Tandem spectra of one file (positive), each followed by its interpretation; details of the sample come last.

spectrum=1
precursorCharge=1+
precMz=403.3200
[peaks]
(95.0843 63)
(109.1011 48) [C8H13+]
(111.0804 46) [C7H11O+]
(113.0960 56) [C7H13O+]
(129.0910 155) [C7H13O2+]
(133.1012 42) [C10H13+]
(135.1167 59) [C10H15+]
(145.1011 84) [C11H13+]
(147.1166 53) [C11H15+]
(159.1168 70) [C12H15+]
(161.1324 52) [C12H17+]
(187.1479 44) [C14H19+]
(199.1478 40) [C15H19+]
(201.1637 43) [C15H21+]
(213.1637 78) [C16H21+]
(215.1793 67) [C16H23+]
(227.1793 79) [C17H23+]
(239.1790 77)
(241.1949 65) [C18H25+]
(253.1947 156)
(255.2103 61) [C19H27+]
(257.1894 56) [C18H25O+]
(281.2263 46)
(323.2729 68) [C24H35+ (loss of C2H8O3)]
(349.2884 127) [C26H37+ (loss of 3 H2O)]
(367.2991 172) [C26H39O+ (loss of 2 H2O)]
(385.3095 1000) [C26H41O2+ (loss of H2O)]
(403.3203 222) [C26H43O3+ (precursor)]
Call: Ion formula C26H43O3+; adduct and structure open. Likely class: Steroids and steroid derivatives. RT 13.7 min.

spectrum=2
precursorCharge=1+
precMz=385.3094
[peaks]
(81.0698 62) [C6H9+]
(95.0854 93) [C7H11+]
(107.0855 65) [C8H11+]
(109.1011 72) [C8H13+]
(113.0960 55) [C7H13O+]
(121.1010 61) [C9H13+]
(129.0909 157) [C7H13O2+]
(133.1010 59) [C10H13+]
(135.1167 104) [C10H15+]
(145.1011 77) [C11H13+]
(147.1168 86) [C11H15+]
(149.1324 57) [C11H17+]
(159.1168 83) [C12H15+]
(161.1323 93) [C12H17+]
(175.1482 51) [C13H19+]
(201.1637 65) [C15H21+]
(213.1635 90) [C16H21+]
(215.1792 105) [C16H23+]
(227.1791 95) [C17H23+]
(229.1951 49) [C17H25+]
(239.1790 61) [C18H23+]
(241.1948 82) [C18H25+]
(253.1948 125) [C19H25+]
(255.2103 74) [C19H27+]
(323.2729 95) [C24H35+ (loss of C2H6O2)]
(349.2885 164) [C26H37+ (loss of 2 H2O)]
(367.2986 174) [C26H39O+ (loss of H2O)]
(385.3093 1000) [C26H41O2+ (precursor)]
Call: Ion formula C26H41O2+; adduct and structure open. Likely class: Steroids and steroid derivatives. Possibly an in-source product of scan 1. RT 13.7 min.

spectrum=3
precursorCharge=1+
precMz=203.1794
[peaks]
(55.0545 12) [C4H7+]
(67.0544 16) [C5H7+]
(69.0699 18) [C5H9+]
(81.0699 57) [C6H9+]
(91.0542 24) [C7H7+]
(93.0699 31) [C7H9+]
(95.0854 126) [C7H11+]
(97.1011 12) [C7H13+]
(105.0698 64) [C8H9+ (loss of C7H14)]
(107.0492 14)
(107.0854 82) [C8H11+ (loss of C7H12)]
(109.1012 79) [C8H13+ (loss of C7H10)]
(111.9681 69)
(119.0855 95) [C9H11+ (loss of C6H12)]
(121.1013 47) [C9H13+ (loss of C6H10)]
(123.1167 24) [C9H15+ (loss of C6H8)]
(129.9790 52)
(133.1011 87) [C10H13+ (loss of C5H10)]
(135.1171 14) [C10H15+ (loss of C5H8)]
(145.1011 16) [C11H13+ (loss of C4H10)]
(147.1167 199) [C11H15+ (loss of C4H8)]
(157.1011 22)
(159.1171 11) [C12H15+ (loss of C3H8)]
(161.0956 18)
(161.1324 78) [C12H17+ (loss of C3H6)]
(175.1482 61) [C13H19+ (loss of C2H4)]
(185.1326 25)
(203.1793 1000) [C15H23+ (precursor)]
Call: Ion formula C15H23+; adduct and structure open. RT 13.7 min.

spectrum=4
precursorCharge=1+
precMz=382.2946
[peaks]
(81.0699 188) [C6H9+]
(93.0700 157) [C7H9+]
(95.0855 242) [C7H11+]
(105.0700 143) [C8H9+]
(107.0854 152) [C8H11+]
(109.1010 100) [C8H13+]
(119.0854 202) [C9H11+]
(121.1013 180) [C9H13+]
(131.0854 148) [C10H11+]
(133.1012 297) [C10H13+]
(135.1168 104) [C10H15+]
(145.1011 151) [C11H13+]
(147.1168 95) [C11H15+]
(159.1168 345) [C12H15+]
(161.1323 136) [C12H17+]
(173.1326 116) [C13H17+]
(187.1481 517) [C14H19+]
(189.1283 170)
(189.1640 87) [C14H21+]
(207.1379 448) [C13H19O2+]
(213.1643 92)
(219.1379 104)
(225.1639 85)
(227.1794 129)
(255.2104 123) [C19H27+]
(283.2056 228) [C20H27O+ (loss of C2H13NO3)]
(301.2159 1000) [C20H29O2+ (loss of C2H11NO2)]
(341.3595 152)
Call: Likely formula C22H36O4 ([M+NH4]+, ion C22H40NO4+). RT 13.8 min.

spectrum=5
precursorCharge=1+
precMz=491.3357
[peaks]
(69.0701 110) [C5H9+]
(80.9301 126)
(81.0699 227) [C6H9+]
(86.0963 131)
(92.0819 178)
(93.0697 122) [C7H9+]
(95.0857 142) [C7H11+]
(101.0604 143) [C5H9O2+]
(105.0360 118)
(109.1012 153) [C8H13+]
(135.0805 139) [C9H11O+]
(136.1817 121)
(149.0962 472) [C10H13O+]
(159.1173 169) [C12H15+]
(165.0912 1000) [C10H13O2+]
(179.0688 131)
(184.0735 948) [C9H12O4+•]
(189.1274 158) [C13H17O+]
(191.1066 143) [C12H15O2+]
(205.1221 166) [C13H17O2+]
(408.7328 133)
(437.3043 288) [C29H41O3+ (loss of 3 H2O)]
(455.3141 173) [C29H43O4+ (loss of 2 H2O)]
(473.3275 171) [C29H45O5+ (loss of H2O)]
Call: The ion is best explained as C29H47O6+. RT 13.8 min.

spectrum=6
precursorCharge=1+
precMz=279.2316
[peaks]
(55.0544 60) [C4H7+]
(57.0702 182) [C4H9+]
(67.0543 393) [C5H7+]
(69.0700 130) [C5H9+]
(71.0855 64) [C5H11+]
(81.0698 553) [C6H9+]
(83.0854 159) [C6H11+]
(85.1013 68) [C6H13+]
(93.0699 98) [C7H9+]
(95.0855 651) [C7H11+]
(107.0855 96) [C8H11+]
(109.1012 367) [C8H13+]
(113.0963 82) [C7H13O+]
(119.0855 59) [C9H11+]
(121.1008 179) [C9H13+]
(123.1165 255) [C9H15+]
(135.1169 130) [C10H15+]
(137.1327 206) [C10H17+]
(147.1168 108) [C11H15+]
(149.1322 90) [C11H17+]
(151.1479 67) [C11H19+]
(161.1323 81) [C12H17+]
(173.1328 88)
(179.1432 60) [C12H19O+]
(223.0754 78)
(243.2104 80) [C18H27+ (loss of 2 H2O)]
(261.2216 158) [C18H29O+ (loss of H2O)]
(279.2316 1000) [C18H31O2+ (precursor)]
Call: Ion formula C18H31O2+; adduct and structure open. Likely class: Fatty Acyls. RT 13.8 min.

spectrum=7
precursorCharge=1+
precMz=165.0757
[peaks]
(55.0545 108) [C4H7+]
(57.0338 153) [C3H5O+]
(61.0287 118) [C2H5O2+]
(67.0544 89) [C5H7+ (loss of CH6O5)]
(69.0336 1000) [C4H5O+ (loss of C2H8O4)]
(71.0493 71) [C4H7O+ (loss of C2H6O4)]
(81.0335 60) [C5H5O+ (loss of CH8O4)]
(81.0699 145)
(83.0491 465) [C5H7O+ (loss of CH6O4)]
(85.0284 337) [C4H5O2+ (loss of C2H8O3)]
(87.0441 91) [C4H7O2+ (loss of C2H6O3)]
(95.0492 152)
(95.0856 240)
(99.0439 66) [C5H7O2+ (loss of CH6O3)]
(103.0392 234) [C4H7O3+ (loss of C2H6O2)]
(105.0695 58)
(107.0855 60)
(109.0647 58)
(109.1011 161)
(111.0441 278) [C6H7O2+ (loss of 3 H2O)]
(113.9638 60)
(114.9656 71)
(119.0856 55)
(129.0546 232) [C6H9O3+ (loss of 2 H2O)]
(131.9744 82)
(137.0963 97)
(147.0650 103) [C6H11O4+ (loss of H2O)]
(147.1168 104)
Call: Ion formula C6H13O5+; adduct and structure open. RT 13.8 min.

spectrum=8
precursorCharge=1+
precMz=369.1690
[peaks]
(67.0543 22)
(69.0336 30)
(71.0856 26)
(81.0698 50) [C6H9+]
(83.0855 35)
(95.0855 68) [C7H11+]
(97.1012 30)
(105.0699 1000) [C8H9+]
(109.1012 77) [C8H13+]
(111.1168 23)
(119.0492 39)
(121.0647 27)
(121.1011 32)
(123.1168 38)
(133.1010 27)
(135.1168 83) [C10H15+]
(147.1168 129) [C11H15+]
(149.1325 46) [C11H17+]
(161.1325 117) [C12H17+]
(175.1481 50) [C13H19+]
(189.1637 28)
(203.1793 26)
(215.1796 33)
(233.2262 25)
(243.2104 33)
(259.2419 33)
(287.2727 25)
(369.1702 23) [C22H25O5+ (precursor)]
Call: Ion formula C22H25O5+; adduct and structure open. RT 13.8 min.
Ranked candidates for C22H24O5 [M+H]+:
Cc1ccc(C2OCC3OC4COC(c5ccc(C)cc5)OC4C3O2)cc1 (in silico) 7%
Cc1ccc(COC2COC3C(OC(=O)c4ccc(C)cc4)COC23)cc1 6%
Cc1ccc(C2OCC3OCC4OC(c5ccc(C)cc5)OC4C3O2)cc1 (in silico) 3%
none of these 84%

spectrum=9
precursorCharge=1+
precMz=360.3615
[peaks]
(58.0654 40) [C3H8N+]
(63.9541 5)
(81.0701 6) [C6H9+]
(91.0542 107) [C7H7+]
(92.0789 9)
(136.1120 10) [C9H14N+]
(136.9712 8)
(158.1044 7)
(184.0731 12)
(268.2998 107) [C18H38N+ (loss of C7H8)]
(271.1890 7)
(360.3622 1000) [C25H46N+ (precursor)]
Call: [M]+ of C25H46N: Cetalkonium, CCCCCCCCCCCCCCCC[N+](C)(C)Cc1ccccc1, or an isomer much like it. Likely class: Benzene and substituted derivatives. RT 13.8 min.
Ranked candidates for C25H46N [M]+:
Cetalkonium, CCCCCCCCCCCCCCCC[N+](C)(C)Cc1ccccc1 95%
none of these 5%

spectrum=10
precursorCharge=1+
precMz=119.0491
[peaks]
(53.0079 12)
(53.0389 53) [C4H5+ (loss of C4H2O)]
(54.0423 36)
(55.0180 14)
(65.0387 76) [C5H5+ (loss of C3H2O)]
(67.0543 30)
(73.0841 12)
(75.0652 13)
(91.0542 868) [C7H7+ (loss of CO)]
(95.0492 57)
(96.0445 23)
(96.0524 105)
(103.0543 20)
(106.0479 38)
(109.0649 263)
(117.0699 60)
(119.0491 1000) [C8H7O+ (precursor)]
Call: Ion formula C8H7O+; adduct and structure open. RT 13.8 min.

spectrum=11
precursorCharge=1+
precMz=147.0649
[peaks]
(53.0390 14)
(55.0183 31)
(55.0546 41) [C4H7+ (loss of C2H4O4)]
(57.0338 42) [C3H5O+ (loss of C3H6O3)]
(61.0286 46) [C2H5O2+ (loss of C4H6O2)]
(64.9274 112)
(67.0544 11)
(69.0336 1000) [C4H5O+ (loss of C2H6O3)]
(71.0492 37)
(73.0285 19)
(81.0335 42) [C5H5O+ (loss of CH6O3)]
(82.9374 18)
(83.0491 134) [C5H7O+ (loss of CH2O2 + H2O)]
(85.0284 223) [C4H5O2+ (loss of C2H6O2)]
(87.0441 34)
(91.0543 44)
(99.0440 36)
(101.0595 17)
(103.0391 14)
(105.0699 83)
(105.9535 50)
(111.0440 60) [C6H7O2+ (loss of 2 H2O)]
(119.0856 121)
(123.9644 902)
(129.0547 34)
(147.0659 78) [C6H11O4+ (precursor)]
Call: Ion formula C6H11O4+; adduct and structure open. RT 13.8 min.
Ranked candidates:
Isosorbide, OC1COC2C(O)COC12 as [M+H]+ 21%
1,5-anhydro-glucitol, OCC1OCC(O)C(O)C1O as [M+H-H2O]+ 8%
Arabino-2-deoxyhexose, OCC1OC(O)CC(O)C1O as [M+H-H2O]+ 7%
2-[(1R)-1,2-dihydroxyethyl]oxolane-3,4-diol, OCC(O)C1OCC(O)C1O as [M+H-H2O]+ 5%
5-[(1R)-1,2-dihydroxyethyl]oxolane-2,4-diol, OCC(O)C1OC(O)CC1O as [M+H-H2O]+ 3%
none of these 56%

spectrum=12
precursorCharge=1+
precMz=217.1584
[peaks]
(67.0543 61) [C5H7+]
(79.0542 60) [C6H7+]
(81.0700 65) [C6H9+]
(91.0542 80) [C7H7+]
(93.0699 62) [C7H9+]
(95.0490 26) [C6H7O+]
(95.0856 48) [C7H11+]
(105.0698 79) [C8H9+]
(107.0491 65) [C7H7O+]
(107.0855 49) [C8H11+]
(109.1013 33) [C8H13+]
(117.0699 71) [C9H9+]
(119.0856 137) [C9H11+ (loss of C6H10O)]
(121.0647 44) [C8H9O+ (loss of C7H12)]
(121.1010 49) [C9H13+ (loss of C6H8O)]
(129.0697 110) [C10H9+ (loss of C5H12O)]
(131.0856 105) [C10H11+ (loss of C5H10O)]
(133.1011 68) [C10H13+ (loss of C5H8O)]
(135.0802 29) [C9H11O+ (loss of C6H10)]
(143.0855 69) [C11H11+ (loss of C4H10O)]
(145.1011 40) [C11H13+ (loss of C4H8O)]
(147.1169 34) [C11H15+ (loss of C4H6O)]
(157.1012 70) [C12H13+ (loss of C3H8O)]
(171.1167 33) [C13H15+ (loss of C2H6O)]
(173.1325 35) [C13H17+ (loss of C2H4O)]
(189.1644 28) [C14H21+ (loss of CO)]
(199.1481 165) [C15H19+ (loss of H2O)]
(217.1587 1000) [C15H21O+ (precursor)]
Call: Ion formula C15H21O+; adduct and structure open. RT 13.9 min.

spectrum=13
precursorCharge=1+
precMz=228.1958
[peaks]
(55.0543 116) [C4H7+]
(67.0545 244) [C5H7+]
(69.0699 250) [C5H9+]
(71.0491 155) [C4H7O+]
(76.0770 110)
(81.0699 279) [C6H9+]
(83.0854 339) [C6H11+]
(92.0820 135)
(93.0696 165) [C7H9+]
(95.0855 681) [C7H11+]
(97.0643 146) [C6H9O+]
(97.1008 265) [C7H13+]
(109.1012 676) [C8H13+]
(129.0764 139)
(133.1008 162) [C10H13+ (loss of C3H13NO2)]
(147.1165 138) [C11H15+ (loss of C2H11NO2)]
(155.1066 173) [C9H15O2+ (loss of C4H11N)]
(175.1481 1000) [C13H19+ (loss of 2 H2O + NH3)]
(193.1584 606) [C13H21O+ (loss of H2O + NH3)]
(211.1700 176) [C13H23O2+ (loss of NH3)]
(228.1955 352) [C13H26NO2+ (precursor)]
Call: Ion formula C13H26NO2+; adduct and structure open. Likely class: Fatty Acyls. RT 13.9 min.

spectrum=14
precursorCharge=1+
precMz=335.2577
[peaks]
(67.0543 191) [C5H7+]
(69.0699 223) [C5H9+]
(81.0335 239) [C5H5O+]
(81.0700 351) [C6H9+]
(93.0700 238) [C7H9+]
(95.0855 385) [C7H11+]
(99.0806 140) [C6H11O+]
(107.0855 295) [C8H11+]
(109.1015 351) [C8H13+]
(119.0859 175) [C9H11+]
(121.1010 198) [C9H13+]
(125.0965 143) [C8H13O+]
(133.1010 219) [C10H13+]
(135.1168 311) [C10H15+]
(145.1011 196) [C11H13+]
(147.1165 234) [C11H15+]
(149.0965 151) [C10H13O+]
(149.1320 200) [C11H17+]
(162.0548 201)
(163.1477 190) [C12H19+]
(173.1330 154) [C13H17+]
(271.2063 168) [C19H27O+ (loss of C2H8O2)]
(281.2277 151)
(299.2369 579) [C21H31O+ (loss of 2 H2O)]
(317.1754 149)
(317.2110 226)
(317.2483 1000) [C21H33O2+ (loss of H2O)]
(335.2589 901) [C21H35O3+ (precursor)]
Call: Ion formula C21H35O3+; adduct and structure open. RT 13.9 min.

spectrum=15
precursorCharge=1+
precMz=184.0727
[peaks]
(60.0810 56) [C3H10N+ protonated trimethylamine]
(69.0701 8)
(85.9437 6)
(86.0963 266) [C5H12N+ (loss of H3PO4)]
(92.0810 13)
(113.1073 9)
(115.9640 25)
(118.9674 26)
(119.9683 25)
(124.9997 126) [C2H6O4P+ (loss of C3H9N)]
(184.0733 1000) [C5H15NO4P+ (precursor)]
Call: C5H15NO4P, seen as [M]+; assigned to Phosphocholine, C[N+](C)(C)CCOP(=O)([O-])O. RT 13.9 min.
Ranked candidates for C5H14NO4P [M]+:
Phosphocholine, C[N+](C)(C)CCOP(=O)([O-])O 93%
none of these 7%

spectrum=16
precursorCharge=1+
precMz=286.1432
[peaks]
(69.0698 13)
(84.0807 22) [C5H10N+ tetrahydropyridinium (piperidine type)]
(86.0963 18) [C5H12N+ from *N1CCCCC1]
(112.0755 46) [C6H10NO+ from *C(=O)N1CCCCC1]
(115.0535 14) [C9H7+]
(135.0439 104) [C8H7O2+]
(143.0490 11) [C10H7O+]
(151.0991 9)
(171.0439 14) [C11H7O2+]
(173.0593 19) [C11H9O2+ from *C=CC=Cc1ccc2c(c1)OCO2]
(201.0544 787) [C12H9O3+ from *C(=O)C=CC=Cc1ccc2c(c1)OCO2]
(286.1433 1000) [C17H20NO3+ (precursor)]
Call: [M+H]+, C17H19NO3, O=C(C=CC=Cc1ccc2c(c1)OCO2)N1CCCCC1, Piperine [level 2]. Belongs to Alkaloids and derivatives. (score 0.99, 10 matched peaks). RT 14.0 min.

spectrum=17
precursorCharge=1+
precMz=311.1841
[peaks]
(57.0702 81) [C4H9+]
(67.0542 23)
(69.0702 24)
(81.0699 35)
(95.0855 34)
(99.0803 29)
(121.1015 39)
(135.1174 32)
(139.1123 30)
(156.9208 20)
(167.1065 138) [C10H15O2+]
(181.0498 29)
(185.1172 40) [C10H17O3+]
(209.1168 457) [C12H17O3+]
(237.0880 31)
(237.1118 710) [C13H17O4+ (loss of C4H10O)]
(255.1221 131) [C13H19O5+ (loss of C4H8)]
(265.1792 711) [C16H25O3+ (loss of CH2O2)]
(275.1995 32)
(293.1485 17)
(293.1742 1000) [C17H25O4+ (loss of H2O)]
(297.0990 23)
(311.1852 243) [C17H27O5+ (precursor)]
Call: Ion formula C17H27O5+; adduct and structure open. RT 14.0 min.

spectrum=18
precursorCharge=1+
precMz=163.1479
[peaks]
(50.9080 13)
(55.0546 15)
(67.0543 25) [C5H7+ (loss of C7H12)]
(69.0699 57) [C5H9+ (loss of C7H10)]
(71.9403 49)
(72.9370 20)
(79.0541 58) [C6H7+ (loss of C6H12)]
(81.0445 19)
(81.0698 205) [C6H9+ (loss of C6H10)]
(82.9983 14)
(83.0854 53) [C6H11+ (loss of C6H8)]
(89.9505 22)
(92.0810 21)
(93.0699 210) [C7H9+ (loss of C5H10)]
(95.0855 150) [C7H11+ (loss of C5H8)]
(105.0337 30)
(107.0854 389) [C8H11+ (loss of C4H8)]
(112.9665 117)
(113.9633 84)
(121.1012 282) [C9H13+ (loss of C3H6)]
(122.0716 31)
(130.9773 68)
(131.9743 57)
(135.1168 92) [C10H15+ (loss of C2H4)]
(136.9982 19)
(145.0649 33)
(145.1022 22)
(163.1480 1000) [C12H19+ (precursor)]
Call: Ion formula C12H19+; adduct and structure open. RT 14.0 min.

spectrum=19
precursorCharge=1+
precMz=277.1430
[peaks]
(55.0546 178) [C4H7+]
(57.0701 74) [C4H9+]
(81.0697 54) [C6H9+]
(93.0698 47) [C7H9+]
(95.0853 35)
(99.0804 30)
(107.0851 34)
(109.1011 30)
(135.1168 47) [C10H15+]
(147.1170 31)
(149.0233 1000) [C8H5O3+]
(149.1321 32)
(161.1326 31)
(165.0911 44) [C10H13O2+]
(175.0756 48) [C11H11O2+]
(189.0918 35)
(189.1278 29)
(203.0702 55) [C12H11O3+ (loss of C4H10O)]
(203.1063 34)
(215.1060 38)
(217.1227 45) [C14H17O2+ (loss of C2H4O2)]
(221.0803 36)
(231.1378 200) [C15H19O2+ (loss of CH2O2)]
(241.1219 61) [C16H17O2+ (loss of 2 H2O)]
(249.1018 210)
(259.1320 158) [C16H19O3+ (loss of H2O)]
(259.2052 46)
(277.1432 152) [C16H21O4+ (precursor)]
Call: Ion formula C16H21O4+; adduct and structure open. RT 14.0 min.

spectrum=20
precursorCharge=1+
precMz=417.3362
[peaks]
(69.0699 47) [C5H9+]
(81.0699 86) [C6H9+]
(95.0854 57) [C7H11+]
(105.0698 42) [C8H9+]
(107.0855 51) [C8H11+]
(109.1012 136) [C8H13+]
(119.0856 79) [C9H11+]
(127.1117 64) [C8H15O+]
(145.1013 55) [C11H13+]
(147.1171 52) [C11H15+]
(159.1174 75) [C12H15+]
(171.1170 44) [C13H15+]
(173.1324 45) [C13H17+]
(184.0733 231)
(199.1481 64) [C15H19+]
(201.1630 50) [C15H21+]
(213.1633 89) [C16H21+]
(215.1789 76) [C16H23+]
(227.1795 73) [C17H23+]
(253.1941 154)
(255.2108 96) [C19H27+]
(273.2210 70) [C19H29O+]
(281.2266 69)
(363.3036 128) [C27H39+ (loss of 3 H2O)]
(376.2595 47)
(381.3148 1000) [C27H41O+ (loss of 2 H2O)]
(399.3255 606) [C27H43O2+ (loss of H2O)]
(417.3379 223) [C27H45O3+ (precursor)]
Call: Ion formula C27H45O3+; adduct and structure open. RT 14.0 min.

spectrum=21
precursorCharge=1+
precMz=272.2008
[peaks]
(58.9324 11)
(61.0478 12)
(92.0811 14)
(134.0965 125) [C9H12N+]
(158.0965 25) [C11H12N+]
(174.1273 128) [C12H16N+ (loss of C6H10O)]
(189.1621 16)
(214.1581 81) [C15H20N+ (loss of C3H6O)]
(216.1381 274) [C14H18NO+ (loss of C4H8)]
(272.2006 1000) [C18H26NO+ (precursor)]
Call: Likely formula C18H25NO ([M+H]+, ion C18H26NO+). RT 14.1 min.

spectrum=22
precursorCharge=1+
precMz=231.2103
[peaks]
(55.0544 16) [C4H7+]
(67.0543 41) [C5H7+]
(69.0699 22) [C5H9+]
(79.0542 28) [C6H7+]
(81.0699 83) [C6H9+]
(83.0854 21) [C6H11+]
(91.0543 15) [C7H7+]
(92.0814 16)
(93.0700 73) [C7H9+]
(95.0855 82) [C7H11+]
(97.1012 31) [C7H13+]
(105.0700 16) [C8H9+]
(107.0855 87) [C8H11+]
(109.1011 87) [C8H13+]
(119.0854 28) [C9H11+]
(121.1011 225) [C9H13+]
(123.1168 39) [C9H15+]
(133.0925 13)
(133.1007 67) [C10H13+ (loss of C7H14)]
(135.1167 322) [C10H15+ (loss of C7H12)]
(137.1319 15) [C10H17+ (loss of C7H10)]
(147.1165 57) [C11H15+ (loss of C6H12)]
(149.1325 187) [C11H17+ (loss of C6H10)]
(161.1323 66) [C12H17+ (loss of C5H10)]
(163.1479 18) [C12H19+ (loss of C5H8)]
(175.1479 69) [C13H19+ (loss of C4H8)]
(189.1631 29) [C14H21+ (loss of C3H6)]
(231.2105 1000) [C17H27+ (precursor)]
Call: Ion formula C17H27+; adduct and structure open. RT 14.1 min.
Ranked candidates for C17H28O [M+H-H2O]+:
OC1(C2CCC3CCCCC3C2)C2CCCCC21 11%
8-(cyclohepten-1-yl)spiro[4.5]decan-8-ol, OC1(C2=CCCCCC2)CCC2(CCCC2)CC1 5%
di(cycloocten-1-yl)methanol, OC(C1=CCCCCCC1)C1=CCCCCCC1 4%
none of these 80%

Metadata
Organism or sample type: Homo sapiens
Preparation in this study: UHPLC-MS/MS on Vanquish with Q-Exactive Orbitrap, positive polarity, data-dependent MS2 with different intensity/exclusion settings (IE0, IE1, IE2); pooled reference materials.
Material: stool
Extract: lyophilized
Method: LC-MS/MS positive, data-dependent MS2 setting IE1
Treatment: omnivore diet
Title: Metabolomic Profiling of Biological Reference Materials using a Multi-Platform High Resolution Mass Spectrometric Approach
Keywords: Metabolomics, Biofluid
